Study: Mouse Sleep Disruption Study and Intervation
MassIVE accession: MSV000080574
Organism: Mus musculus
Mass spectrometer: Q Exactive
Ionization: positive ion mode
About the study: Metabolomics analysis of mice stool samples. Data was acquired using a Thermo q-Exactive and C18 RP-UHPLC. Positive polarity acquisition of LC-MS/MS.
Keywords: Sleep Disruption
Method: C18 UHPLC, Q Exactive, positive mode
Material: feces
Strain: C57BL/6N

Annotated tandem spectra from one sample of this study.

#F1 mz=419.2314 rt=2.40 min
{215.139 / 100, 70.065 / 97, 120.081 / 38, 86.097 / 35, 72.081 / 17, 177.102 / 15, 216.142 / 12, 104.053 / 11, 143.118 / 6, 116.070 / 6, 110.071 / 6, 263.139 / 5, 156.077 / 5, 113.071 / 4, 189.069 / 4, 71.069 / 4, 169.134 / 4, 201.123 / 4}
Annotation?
C21H31N4O5+; most likely C21H30N4O5 as [M+H]+. No structure assigned. (p = 0.96).
Peaks:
  70.065 = C4H8N+
  72.081 = C4H10N+
  86.097 = C5H12N+
  110.071 = C5H8N3+
  113.071 = C5H9N2O+
  116.070 = C5H10NO2+
  143.118 = C7H15N2O+
  156.077 = C6H10N3O2+
  177.102 = C10H13N2O+
  189.069 = C15H9+
  215.139 = C10H19N2O3+
  263.139 = C14H19N2O3+ (loss of C7H12N2O2)
Structure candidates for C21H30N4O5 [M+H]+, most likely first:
  0.22 CC(C)C(NC(=O)C1CCCN1C(=O)C(Cc1ccccc1)NC(=O)CN)C(=O)O (in silico)
  0.78 other

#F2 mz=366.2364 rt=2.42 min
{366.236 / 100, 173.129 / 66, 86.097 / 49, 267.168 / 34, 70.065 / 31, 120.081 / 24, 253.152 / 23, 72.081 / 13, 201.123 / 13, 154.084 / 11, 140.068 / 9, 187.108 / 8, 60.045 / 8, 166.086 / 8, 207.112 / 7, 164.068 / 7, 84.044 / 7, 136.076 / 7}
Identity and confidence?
C17H33N3NaO4+; most likely C17H33N3O4 as [M+Na]+. No structure assigned. (p = 0.96).
Peaks:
  60.045 = C2H6NO+
  70.065 = C4H8N+
  72.081 = C4H10N+
  84.044 = C4H6NO+
  86.097 = C5H12N+
  136.076 = C8H10NO+
  140.068 = C5H11NNaO2+
  154.084 = C6H13NNaO2+
  164.068 = C7H11NNaO2+
  166.086 = C9H12NO2+
  173.129 = C8H17N2O2+ (loss of C9H16NNaO2)
  187.108 = C8H15N2O3+ (loss of C9H18NNaO)
  201.123 = C9H17N2O3+ (loss of C8H16NNaO)
  253.152 = C11H22N2NaO3+ (loss of C6H11NO)
  267.168 = C12H24N2NaO3+ (loss of C5H9NO)
  366.236 = C17H33N3NaO4+ (precursor)

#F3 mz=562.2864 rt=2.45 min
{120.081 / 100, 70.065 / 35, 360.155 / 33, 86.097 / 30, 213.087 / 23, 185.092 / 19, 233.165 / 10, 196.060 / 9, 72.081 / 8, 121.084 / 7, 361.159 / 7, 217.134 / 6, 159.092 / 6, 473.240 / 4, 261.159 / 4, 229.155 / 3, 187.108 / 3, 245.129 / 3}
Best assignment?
C27H40N5O8+; most likely C27H39N5O8 as [M+H]+. No structure assigned. Class: Polypeptides. (p = 0.97).
Peaks:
  70.065 = C4H8N+
  72.081 = C4H10N+
  86.097 = C5H12N+
  159.092 = C10H11N2+
  185.092 = C8H13N2O3+
  196.060 = C9H10NO4+
  213.087 = C9H13N2O4+
  217.134 = C13H17N2O+
  233.165 = C14H21N2O+
  360.155 = C18H22N3O5+
  473.240 = C24H33N4O6+ (loss of C3H7NO2)

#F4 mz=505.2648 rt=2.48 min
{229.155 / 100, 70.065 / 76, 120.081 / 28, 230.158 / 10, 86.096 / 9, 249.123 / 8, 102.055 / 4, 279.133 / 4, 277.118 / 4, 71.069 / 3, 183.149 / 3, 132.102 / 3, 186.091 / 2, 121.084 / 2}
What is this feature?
C25H37N4O7+; most likely C25H36N4O7 as [M+H]+. No structure assigned. (p = 1.00).
Peaks:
  70.065 = C4H8N+
  86.096 = C5H12N+
  229.155 = C11H21N2O3+
  249.123 = C13H17N2O3+

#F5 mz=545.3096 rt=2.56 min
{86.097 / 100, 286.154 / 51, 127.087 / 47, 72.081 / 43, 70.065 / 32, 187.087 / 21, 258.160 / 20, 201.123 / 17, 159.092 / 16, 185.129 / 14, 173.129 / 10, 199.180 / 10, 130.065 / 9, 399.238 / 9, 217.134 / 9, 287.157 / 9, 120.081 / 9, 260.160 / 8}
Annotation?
C27H41N6O6+; most likely C27H40N6O6 as [M+H]+. No structure assigned. (p = 0.98).
Peaks:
  70.065 = C4H8N+
  72.081 = C4H10N+
  86.097 = C5H12N+
  127.087 = C6H11N2O+
  130.065 = C9H8N+
  159.092 = C10H11N2+
  173.129 = C8H17N2O2+
  185.129 = C9H17N2O2+
  187.087 = C11H11N2O+
  199.180 = C11H23N2O+
  201.123 = C9H17N2O3+
  217.134 = C13H17N2O+
  258.160 = C15H20N3O+
  260.160 = C11H22N3O4+
  286.154 = C16H20N3O2+
  399.238 = C22H31N4O3+ (loss of C5H10N2O3)

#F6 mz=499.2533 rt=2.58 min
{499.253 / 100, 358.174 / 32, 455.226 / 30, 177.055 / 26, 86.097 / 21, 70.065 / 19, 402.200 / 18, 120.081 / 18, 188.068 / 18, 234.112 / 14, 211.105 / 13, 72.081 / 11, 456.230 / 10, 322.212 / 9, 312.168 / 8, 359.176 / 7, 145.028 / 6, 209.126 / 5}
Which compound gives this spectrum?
C24H36N4NaO6+; most likely C24H36N4O6 as [M+Na]+. No structure assigned. (p = 0.92).
Peaks:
  70.065 = C4H8N+
  72.081 = C4H10N+
  86.097 = C5H12N+
  145.028 = C9H5O2+
  177.055 = C10H9O3+
  188.068 = C9H11NNaO2+
  209.126 = C9H18N2NaO2+
  211.105 = C8H16N2NaO3+
  234.112 = C13H16NO3+
  312.168 = C16H23N3NaO2+ (loss of C8H13NO4)
  322.212 = C17H28N3O3+ (loss of C7H8NNaO3)
  358.174 = C17H25N3NaO4+ (loss of C7H11NO2)
  402.200 = C19H29N3NaO5+ (loss of C5H7NO)
  499.253 = C24H36N4NaO6+ (precursor)
Structure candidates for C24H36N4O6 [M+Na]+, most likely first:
  0.10 CCC(C)C(N)C(=O)NC(C(=O)NC(Cc1ccccc1)C(=O)N1CCCC1C(=O)O)C(C)O (in silico)
  0.04 CCC(C)C(NC(=O)C(N)C(C)O)C(=O)NC(Cc1ccccc1)C(=O)N1CCCC1C(=O)O (in silico)
  0.86 other

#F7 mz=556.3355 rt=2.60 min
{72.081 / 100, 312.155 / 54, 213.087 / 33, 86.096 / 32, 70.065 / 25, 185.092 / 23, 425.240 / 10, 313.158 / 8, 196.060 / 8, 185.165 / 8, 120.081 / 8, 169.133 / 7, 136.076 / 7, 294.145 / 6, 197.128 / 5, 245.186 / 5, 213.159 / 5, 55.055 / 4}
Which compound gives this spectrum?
C26H46N5O8+; most likely C26H45N5O8 as [M+H]+. No structure assigned. (p = 0.99).
Peaks:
  55.055 = C4H7+
  70.065 = C4H8N+
  72.081 = C4H10N+
  86.096 = C5H12N+
  136.076 = C8H10NO+
  169.133 = C9H17N2O+
  185.092 = C8H13N2O3+
  185.165 = C10H21N2O+
  196.060 = C9H10NO4+
  197.128 = C10H17N2O2+
  213.087 = C9H13N2O4+
  213.159 = C11H21N2O2+
  245.186 = C12H25N2O3+
  294.145 = C14H20N3O4+
  312.155 = C14H22N3O5+
  425.240 = C20H33N4O6+ (loss of C6H13NO2)

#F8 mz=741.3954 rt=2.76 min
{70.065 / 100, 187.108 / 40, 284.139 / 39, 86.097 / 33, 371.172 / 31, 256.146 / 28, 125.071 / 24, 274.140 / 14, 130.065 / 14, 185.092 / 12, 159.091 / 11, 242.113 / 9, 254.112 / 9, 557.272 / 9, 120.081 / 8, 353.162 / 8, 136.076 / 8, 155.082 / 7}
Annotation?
C36H53N8O9+; most likely C36H52N8O9 as [M+H]+. No structure assigned. Class: Polypeptides. (p = 0.98).
Peaks:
  70.065 = C4H8N+
  86.097 = C5H12N+
  125.071 = C6H9N2O+
  130.065 = C9H8N+
  136.076 = C8H10NO+
  155.082 = C7H11N2O2+
  159.091 = C10H11N2+
  185.092 = C8H13N2O3+
  187.108 = C8H15N2O3+
  242.113 = C10H16N3O4+
  256.146 = C17H20O2+•
  284.139 = C16H18N3O2+
  353.162 = C19H21N4O3+

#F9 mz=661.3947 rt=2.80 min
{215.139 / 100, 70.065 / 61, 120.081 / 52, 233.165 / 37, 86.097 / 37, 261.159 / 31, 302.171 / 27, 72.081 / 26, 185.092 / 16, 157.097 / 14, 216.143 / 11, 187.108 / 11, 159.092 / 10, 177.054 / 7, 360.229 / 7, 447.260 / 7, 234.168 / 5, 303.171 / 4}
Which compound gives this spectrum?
C33H53N6O8+; most likely C33H52N6O8 as [M+H]+. No structure assigned. Class: Polypeptides. (p = 0.99).
Peaks:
  70.065 = C4H8N+
  72.081 = C4H10N+
  86.097 = C5H12N+
  157.097 = C7H13N2O2+
  159.092 = C10H11N2+
  177.054 = C10H9O3+
  185.092 = C8H13N2O3+
  187.108 = C8H15N2O3+
  215.139 = C10H19N2O3+
  233.165 = C14H21N2O+
  261.159 = C15H21N2O2+
  302.171 = C13H24N3O5+
  360.229 = C20H30N3O3+
  447.260 = C23H35N4O5+
Structure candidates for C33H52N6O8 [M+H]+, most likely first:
  0.14 CC(C)CC(NC(=O)C(N)Cc1ccccc1)C(=O)NC(C(=O)NC(CO)C(=O)N1CCCC1C(=O)NC(C(=O)O)C(C)C)C(C)C (in silico)
  0.86 other

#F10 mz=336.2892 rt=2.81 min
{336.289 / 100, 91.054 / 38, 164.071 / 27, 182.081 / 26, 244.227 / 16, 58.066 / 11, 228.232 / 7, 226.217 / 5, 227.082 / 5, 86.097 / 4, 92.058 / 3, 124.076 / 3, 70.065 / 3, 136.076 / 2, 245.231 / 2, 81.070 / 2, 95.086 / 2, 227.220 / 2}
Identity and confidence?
Composition C21H38NO2+; not identified further. (p = 0.92).
Peaks:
  58.066 = C3H8N+
  70.065 = C4H8N+
  81.070 = C6H9+
  86.097 = C5H12N+
  91.054 = C7H7+
  95.086 = C7H11+
  124.076 = C7H10NO+
  136.076 = C8H10NO+
  226.217 = C14H28NO+ (loss of C7H10O)
  228.232 = C14H30NO+ (loss of C7H8O)
  244.227 = C14H30NO2+ (loss of C7H8)
  336.289 = C21H38NO2+ (precursor)

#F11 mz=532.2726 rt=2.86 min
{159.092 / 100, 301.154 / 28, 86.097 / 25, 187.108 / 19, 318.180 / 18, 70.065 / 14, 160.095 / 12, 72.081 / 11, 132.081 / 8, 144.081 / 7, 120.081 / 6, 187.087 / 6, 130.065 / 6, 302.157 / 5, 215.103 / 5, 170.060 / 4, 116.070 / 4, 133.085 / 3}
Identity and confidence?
C26H38N5O7+; most likely C26H37N5O7 as [M+H]+. No structure assigned. (p = 0.90).
Peaks:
  70.065 = C4H8N+
  72.081 = C4H10N+
  86.097 = C5H12N+
  130.065 = C9H8N+
  132.081 = C9H10N+
  144.081 = C10H10N+
  159.092 = C10H11N2+
  170.060 = C11H8NO+
  187.087 = C11H11N2O+
  187.108 = C8H15N2O3+
  215.103 = C9H15N2O4+
  301.154 = C17H21N2O3+
  318.180 = C17H24N3O3+
Structure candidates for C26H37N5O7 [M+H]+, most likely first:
  0.08 CCC(C)C(NC(=O)C(Cc1c[nH]c2ccccc12)NC(=O)C(CC(=O)O)NC(=O)C(N)C(C)C)C(=O)O (in silico)
  0.04 CC(C)CC(NC(=O)C(Cc1c[nH]c2ccccc12)NC(=O)C(CC(=O)O)NC(=O)C(N)C(C)C)C(=O)O (in silico)
  0.88 other

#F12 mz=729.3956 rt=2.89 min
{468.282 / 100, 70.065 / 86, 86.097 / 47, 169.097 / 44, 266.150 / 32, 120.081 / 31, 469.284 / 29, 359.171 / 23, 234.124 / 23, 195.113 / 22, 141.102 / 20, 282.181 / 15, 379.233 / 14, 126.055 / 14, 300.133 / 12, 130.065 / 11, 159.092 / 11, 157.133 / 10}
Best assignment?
C35H53N8O9+; most likely C35H52N8O9 as [M+H]+. No structure assigned. (p = 0.91).
Peaks:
  70.065 = C4H8N+
  86.097 = C5H12N+
  126.055 = C6H8NO2+
  130.065 = C9H8N+
  141.102 = C7H13N2O+
  157.133 = C8H17N2O+
  159.092 = C10H11N2+
  169.097 = C8H13N2O2+
  195.113 = C10H15N2O2+
  234.124 = C12H16N3O2+
  266.150 = C13H20N3O3+
  282.181 = C14H24N3O3+
  300.133 = C16H18N3O3+
  468.282 = C22H38N5O6+
Structure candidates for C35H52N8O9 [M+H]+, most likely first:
  0.19 CC(C)CC(NC(=O)C(C)NC(=O)C1CCCN1C(=O)C1CCCN1C(=O)C(Cc1ccccc1)NC(=O)C(N)CC(N)=O)C(=O)NC(C)C(=O)O (in silico)
  0.81 other

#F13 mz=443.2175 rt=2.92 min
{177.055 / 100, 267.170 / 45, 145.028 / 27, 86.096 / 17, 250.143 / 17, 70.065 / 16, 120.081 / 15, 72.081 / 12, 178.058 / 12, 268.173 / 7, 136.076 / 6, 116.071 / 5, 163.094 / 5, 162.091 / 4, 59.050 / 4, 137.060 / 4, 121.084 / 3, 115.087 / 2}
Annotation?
Composition C24H31N2O6+; not identified further. (p = 0.98).
Peaks:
  59.050 = C3H7O+
  70.065 = C4H8N+
  72.081 = C4H10N+
  86.096 = C5H12N+
  116.071 = C5H10NO2+
  136.076 = C8H10NO+
  137.060 = C8H9O2+
  145.028 = C9H5O2+
  162.091 = C10H12NO+
  177.055 = C10H9O3+
  250.143 = C14H20NO3+ (loss of C10H11NO3)
  267.170 = C14H23N2O3+ (loss of C10H8O3)

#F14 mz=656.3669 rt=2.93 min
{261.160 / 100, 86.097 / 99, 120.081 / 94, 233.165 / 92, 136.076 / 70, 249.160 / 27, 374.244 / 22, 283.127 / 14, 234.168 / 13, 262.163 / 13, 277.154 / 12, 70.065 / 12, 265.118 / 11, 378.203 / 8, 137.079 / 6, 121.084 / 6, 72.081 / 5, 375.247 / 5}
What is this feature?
C34H50N5O8+; most likely C34H49N5O8 as [M+H]+. No structure assigned. (p = 0.99).
Peaks:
  70.065 = C4H8N+
  72.081 = C4H10N+
  86.097 = C5H12N+
  136.076 = C8H10NO+
  233.165 = C14H21N2O+
  249.160 = C14H21N2O2+
  261.160 = C15H21N2O2+
  265.118 = C13H17N2O4+
  277.154 = C15H21N2O3+
  374.244 = C21H32N3O3+
  378.203 = C19H28N3O5+
Structure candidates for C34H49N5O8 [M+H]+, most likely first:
  0.11 CC(C)CC(NC(=O)C(N)Cc1ccccc1)C(=O)NC(CC(C)C)C(=O)NC(Cc1ccc(O)cc1)C(=O)NC(C(=O)O)C(C)O (in silico)
  0.89 other

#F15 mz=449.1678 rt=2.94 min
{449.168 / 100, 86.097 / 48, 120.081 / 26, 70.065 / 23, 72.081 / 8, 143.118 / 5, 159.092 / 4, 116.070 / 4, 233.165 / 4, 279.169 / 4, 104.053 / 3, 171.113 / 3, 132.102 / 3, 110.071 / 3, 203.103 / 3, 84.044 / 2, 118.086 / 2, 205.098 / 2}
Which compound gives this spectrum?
C23H26N2NaO6+; most likely C23H26N2O6 as [M+Na]+. No structure assigned. Another ion of the same compound would help confirm this. (p = 0.93).
Peaks:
  70.065 = C4H8N+
  72.081 = C4H10N+
  86.097 = C5H12N+
  116.070 = C5H10NO2+
  132.102 = C6H14NO2+
  143.118 = C7H15N2O+
  159.092 = C10H11N2+
  171.113 = C8H15N2O2+
  203.103 = C8H15N2O4+
  233.165 = C14H21N2O+
  449.168 = C23H26N2NaO6+ (precursor)

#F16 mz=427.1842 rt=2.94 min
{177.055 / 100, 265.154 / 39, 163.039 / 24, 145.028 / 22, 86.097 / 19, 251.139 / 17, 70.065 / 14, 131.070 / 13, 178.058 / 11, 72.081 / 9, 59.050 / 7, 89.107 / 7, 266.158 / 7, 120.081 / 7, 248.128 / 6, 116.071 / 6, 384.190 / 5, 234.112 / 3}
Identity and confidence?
C23H27N2O6+; most likely C23H26N2O6 as [M+H]+. No structure assigned. Class: Phenols. (p = 0.97).
Peaks:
  59.050 = C3H7O+
  70.065 = C4H8N+
  72.081 = C4H10N+
  86.097 = C5H12N+
  89.107 = C4H13N2+
  116.071 = C5H10NO2+
  131.070 = C6H11O3+
  145.028 = C9H5O2+
  163.039 = C9H7O3+
  177.055 = C10H9O3+
  248.128 = C14H18NO3+ (loss of C9H9NO3)
  251.139 = C13H19N2O3+ (loss of C10H8O3)
  265.154 = C14H21N2O3+ (loss of C9H6O3)
Structure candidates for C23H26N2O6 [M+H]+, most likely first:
  0.20 COc1cc(C=CC(=O)NCCCCNC(=O)C=Cc2ccc(O)c(O)c2)ccc1O (in silico)
  0.80 other

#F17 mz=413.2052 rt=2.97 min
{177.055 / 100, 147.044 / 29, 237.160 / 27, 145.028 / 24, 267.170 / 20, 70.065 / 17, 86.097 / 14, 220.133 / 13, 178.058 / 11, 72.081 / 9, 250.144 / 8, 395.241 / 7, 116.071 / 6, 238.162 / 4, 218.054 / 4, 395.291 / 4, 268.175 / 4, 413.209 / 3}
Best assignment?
C23H29N2O5+; most likely C23H28N2O5 as [M+H]+. No structure assigned. Class: Cinnamic acids and derivatives. (p = 0.98).
Peaks:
  70.065 = C4H8N+
  72.081 = C4H10N+
  86.097 = C5H12N+
  116.071 = C5H10NO2+
  145.028 = C9H5O2+
  147.044 = C9H7O2+
  177.055 = C10H9O3+
  220.133 = C13H18NO2+ (loss of C10H11NO3)
  237.160 = C13H21N2O2+ (loss of C10H8O3)
  250.144 = C14H20NO3+ (loss of C9H9NO2)
  267.170 = C14H23N2O3+ (loss of C9H6O2)
  413.209 = C23H29N2O5+ (precursor)
Structure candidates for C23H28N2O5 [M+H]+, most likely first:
  0.16 COc1cc(C=CC(=O)NCCCCNC(=O)CCc2ccc(O)cc2)ccc1O (in silico)
  0.84 other

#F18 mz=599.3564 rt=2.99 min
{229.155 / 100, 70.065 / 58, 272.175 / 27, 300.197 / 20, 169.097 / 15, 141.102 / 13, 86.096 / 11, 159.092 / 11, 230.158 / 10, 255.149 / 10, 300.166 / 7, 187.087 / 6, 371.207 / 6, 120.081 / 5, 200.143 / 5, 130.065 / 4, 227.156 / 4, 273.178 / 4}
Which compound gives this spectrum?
C31H47N6O6+; most likely C31H46N6O6 as [M+H]+. No structure assigned. Class: Polypeptides. (p = 0.98).
Peaks:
  70.065 = C4H8N+
  86.096 = C5H12N+
  130.065 = C9H8N+
  141.102 = C7H13N2O+
  159.092 = C10H11N2+
  169.097 = C8H13N2O2+
  187.087 = C11H11N2O+
  200.143 = C14H18N+
  229.155 = C11H21N2O3+
  255.149 = C16H19N2O+
  272.175 = C16H22N3O+
  300.166 = C12H22N5O4+
  300.197 = C19H26NO2+
  371.207 = C20H27N4O3+

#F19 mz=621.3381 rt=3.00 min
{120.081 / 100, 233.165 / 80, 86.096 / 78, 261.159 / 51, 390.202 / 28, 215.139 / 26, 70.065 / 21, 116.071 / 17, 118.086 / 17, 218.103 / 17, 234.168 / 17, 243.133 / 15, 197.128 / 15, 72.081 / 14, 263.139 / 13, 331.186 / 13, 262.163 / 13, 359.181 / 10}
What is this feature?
C31H46N6NaO6+; most likely C31H46N6O6 as [M+Na]+. No structure assigned. Another ion of the same compound would help confirm this. (p = 0.91).
Peaks:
  70.065 = C4H8N+
  72.081 = C4H10N+
  86.096 = C5H12N+
  116.071 = C5H10NO2+
  118.086 = C5H12NO2+
  197.128 = C10H17N2O2+
  215.139 = C10H19N2O3+
  233.165 = C14H21N2O+
  261.159 = C15H21N2O2+
  263.139 = C14H19N2O3+

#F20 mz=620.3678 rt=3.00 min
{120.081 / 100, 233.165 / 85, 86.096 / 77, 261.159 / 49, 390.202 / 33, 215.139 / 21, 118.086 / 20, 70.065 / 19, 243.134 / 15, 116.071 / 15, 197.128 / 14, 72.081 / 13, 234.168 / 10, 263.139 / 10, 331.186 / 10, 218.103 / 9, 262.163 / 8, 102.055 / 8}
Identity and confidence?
C31H50N5O8+; most likely C31H49N5O8 as [M+H]+. No structure assigned. (p = 0.99).
Peaks:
  70.065 = C4H8N+
  72.081 = C4H10N+
  86.096 = C5H12N+
  102.055 = C4H8NO2+
  116.071 = C5H10NO2+
  118.086 = C5H12NO2+
  197.128 = C10H17N2O2+
  215.139 = C10H19N2O3+
  233.165 = C14H21N2O+
  243.134 = C11H19N2O4+
  261.159 = C15H21N2O2+
  263.139 = C14H19N2O3+
  331.186 = C15H27N2O6+
  390.202 = C20H28N3O5+
Structure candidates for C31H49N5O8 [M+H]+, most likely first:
  0.11 CCC(C)C(NC(=O)C(N)Cc1ccccc1)C(=O)NC(CCC(=O)O)C(=O)NC(C(=O)NC(C(=O)O)C(C)C)C(C)CC (in silico)
  0.03 CC(C)CC(NC(=O)C(N)Cc1ccccc1)C(=O)NC(CCC(=O)O)C(=O)NC(CC(C)C)C(=O)NC(C(=O)O)C(C)C (in silico)
  0.03 CCC(C)C(NC(=O)C(CCC(=O)O)NC(=O)C(CC(C)C)NC(=O)C(N)Cc1ccccc1)C(=O)NC(C(=O)O)C(C)C (in silico)
  0.83 other
